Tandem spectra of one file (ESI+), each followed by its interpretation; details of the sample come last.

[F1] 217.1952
{"ms2": {"55.055": [24.6, "C4H7+"], "67.055": [62.9, "C5H7+"], "69.071": [30.9, "C5H9+"], "79.055": [82.9, "C6H7+"], "81.071": [100.0, "C6H9+"], "91.055": [58.8, "C7H7+"], "93.071": [83.3, "C7H9+"], "95.086": [53.0, "C7H11+"], "105.071": [30.7, "C8H9+"], "107.086": [77.2, "C8H11+"], "109.102": [27.0, "C8H13+"], "117.071": [34.8, "C9H9+"], "119.086": [30.3, "C9H11+ (loss of C7H14)"], "121.102": [82.2, "C9H13+ (loss of C7H12)"], "123.117": [25.5, "C9H15+ (loss of C7H10)"], "131.086": [38.1, "C10H11+ (loss of C6H14)"], "135.117": [56.4, "C10H15+ (loss of C6H10)"], "145.102": [24.0, "C11H13+ (loss of C5H12)"], "149.133": [27.9, "C11H17+ (loss of C5H8)"], "159.118": [22.8, "C12H15+ (loss of C4H10)"], "163.149": [19.9, "C12H19+ (loss of C4H6)"], "201.164": [46.0, "C15H21+ (loss of CH4)"]}}
Best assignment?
Composition C16H25+; not identified further. Estimated probability 0.97. Retention 10 s.

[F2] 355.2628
{"ms2": {"67.055": [4.9, "C5H7+"], "79.055": [5.2, "C6H7+"], "81.071": [10.1, "C6H9+"], "91.055": [5.2, "C7H7+"], "93.071": [8.8, "C7H9+"], "95.086": [9.7, "C7H11+"], "105.070": [11.6, "C8H9+"], "107.086": [10.6, "C8H11+"], "109.102": [4.9, "C8H13+"], "119.086": [12.2, "C9H11+"], "131.086": [6.2, "C10H11+"], "133.102": [8.7, "C10H13+"], "145.102": [10.8, "C11H13+"], "147.117": [7.4, "C11H15+"], "157.102": [5.6, "C12H13+"], "159.117": [10.4, "C12H15+"], "185.133": [6.0, "C14H17+"], "199.149": [6.4, "C15H19+"], "213.164": [8.7, "C16H21+"], "227.180": [5.0, "C17H23+"], "239.180": [5.1, "C18H23+"], "355.264": [100.0, "precursor"]}}
Best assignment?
Composition C24H35O2+; not identified further. Class: Steroids and steroid derivatives. Estimated probability 1.00. Retention 162 s.

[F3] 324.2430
{"ms2": {"121.089": 1.0, "122.097": [1.1, "C8H12N+"], "131.061": [0.8, "C8H7N2+"], "150.128": [3.3, "C10H16N+"], "175.124": [17.0, "C11H15N2+"], "280.181": [19.0, "C18H22N3+ (loss of C3H8)"], "294.197": [2.1, "C19H24N3+ (loss of C2H6)"], "324.244": [100.0, "precursor"]}}
What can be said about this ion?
Composition C21H30N3+; not identified further. Class: Benzene and substituted derivatives. Estimated probability 0.91. Retention 164 s.

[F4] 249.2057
{"ms2": {"57.071": [18.2, "C4H9+"], "59.050": [100.0, "C3H7O+"], "67.055": [5.2, "C5H7+"], "79.055": [4.5, "C6H7+"], "81.071": [5.7, "C6H9+"], "91.055": [5.7, "C7H7+"], "93.071": [5.1, "C7H9+"], "95.086": [4.2, "C7H11+"], "105.071": [5.3, "C8H9+"], "115.112": [6.4, "C7H15O+"], "118.033": 7.3, "119.086": [4.2, "C9H11+"]}}
What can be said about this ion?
C13H29O4+; most likely C13H28O4 as [M+H]+. No structure assigned. Class: Organooxygen compounds. Estimated probability 0.97. Retention 165 s.
Ranked candidates for C13H28O4 [M+H]+: 2-[2-(2-butoxypropoxy)propoxy]propan-1-ol, CCCCOC(C)COC(C)COC(C)CO 0.06 | 3-[3-(3-butoxypropoxy)propoxy]propan-1-ol, CCCCOCCCOCCCOCCCO 0.06 | other 0.88

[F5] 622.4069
{"ms2": {"60.082": [5.8, "C3H10N+"], "86.097": [30.7, "C5H12N+"], "95.086": [5.2, "C7H11+"], "125.000": [18.8, "C2H6O4P+"], "184.074": [100.0, "C5H15NO4P+"], "481.393": [6.3, "C29H53O5+"], "622.408": [8.7, "precursor"]}}
Annotation?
Composition C31H61NO9P+; not identified further. Class: Glycerophospholipids. Estimated probability 1.00. Retention 191 s.

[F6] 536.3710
{"ms2": {"55.055": [20.0, "C4H7+"], "57.034": [7.5, "C3H5O+"], "57.071": [9.9, "C4H9+"], "62.061": [19.2, "C2H8NO+"], "67.055": [13.9, "C5H7+"], "69.071": [23.9, "C5H9+"], "71.086": [5.4, "C5H11+"], "72.045": [7.5, "C3H6NO+"], "81.071": [17.7, "C6H9+"], "83.086": [16.3, "C6H11+"], "86.097": [14.8, "C5H12N+"], "95.086": [15.0, "C7H11+"], "97.102": [10.1, "C7H13+"], "98.985": [9.2, "H4O4P+"], "104.108": [23.8, "C5H14NO+"], "109.102": [6.5, "C8H13+"], "125.000": [12.0, "C2H6O4P+"], "155.011": [6.6, "C3H8O5P+"], "173.082": [7.1, "C8H13O4+"], "184.074": [15.0, "C5H15NO4P+"], "364.357": 9.6, "395.354": [100.0, "C25H47O3+"]}}
What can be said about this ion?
Composition C27H55NO7P+; not identified further. Class: Glycerophospholipids. Estimated probability 1.00. Retention 191 s.

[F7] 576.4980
{"ms2": {"55.055": [4.1, "C4H7+"], "57.071": [11.8, "C4H9+"], "67.055": [11.8, "C5H7+"], "69.071": [3.9, "C5H9+"], "70.066": 9.5, "71.086": [5.8, "C5H11+"], "81.071": [12.1, "C6H9+"], "87.045": [4.6, "C4H7O2+"], "88.040": 7.4, "88.076": 17.9, "93.070": [4.0, "C7H9+"], "95.086": [8.1, "C7H11+"], "98.985": 4.1, "102.092": 8.1, "104.108": 5.1, "109.102": [3.9, "C8H13+"], "184.074": [7.5, "C9H12O4+•"], "203.144": [14.1, "C14H19O+"], "219.175": [73.9, "C15H23O+"], "298.311": [54.3, "C19H40NO+"], "391.321": [5.8, "C25H43O3+"], "576.501": [100.0, "precursor"]}}
Best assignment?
Level 4: C36H66NO4+. Retention 194 s.

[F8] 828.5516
{"ms2": {"60.082": [5.8, "C3H10N+"], "86.097": [31.5, "C5H12N+"], "125.000": [20.6, "C2H6O4P+"], "184.074": [100.0, "C5H15NO4P+"]}}
Best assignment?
Fragments are those of a phosphatidylcholine. Mass fits PC 40:9, C48H78NO8P, as [M+H]+. Retention 213 s.

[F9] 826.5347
{"ms2": {"60.082": [5.8, "C3H10N+"], "67.055": [4.6, "C5H7+"], "71.074": 6.8, "86.097": [47.8, "C5H12N+"], "91.055": [4.7, "C7H7+"], "125.000": 23.1, "146.982": [12.4, "C2H5NaO4P+"], "184.074": 100.0, "185.077": 4.0, "643.470": 15.1, "767.464": [8.0, "C43H69NaO8P+ (loss of C3H9N)"], "826.536": [5.2, "precursor"]}}
Annotation?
Composition C46H78NNaO8P+; not identified further. Class: Glycerophospholipids. This ion alone may not settle the call. Estimated probability 0.97. Retention 218 s.

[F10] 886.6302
{"ms2": {"86.097": [27.5, "C5H12N+"], "125.000": [22.2, "C2H6O4P+"], "184.074": [100.0, "C5H15NO4P+"]}}
Identity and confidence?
PC 44:8, C52H88NO8P, [M+H]+; phosphatidylcholine by its class-specific fragments. Retention 241 s.

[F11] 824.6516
{"ms2": {"60.082": [6.0, "C3H10N+"], "71.074": 4.8, "86.097": [33.9, "C5H12N+"], "98.985": [4.6, "H4O4P+"], "125.000": [21.2, "C2H6O4P+"], "146.982": 6.2, "184.074": [100.0, "C5H15NO4P+"], "756.549": 6.6}}
Best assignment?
C48H91NO7P+; most likely C48H90NO7P as [M+H]+. No structure assigned. Class: Glycerophospholipids. Estimated probability 0.95. Retention 324 s.

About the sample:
Species: Mus musculus
Acquired on: Q Exactive Plus
Material: lung tissue
Health: healthy
Extract: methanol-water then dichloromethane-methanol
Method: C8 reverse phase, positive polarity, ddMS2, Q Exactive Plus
Treatment: uninfected control
Project: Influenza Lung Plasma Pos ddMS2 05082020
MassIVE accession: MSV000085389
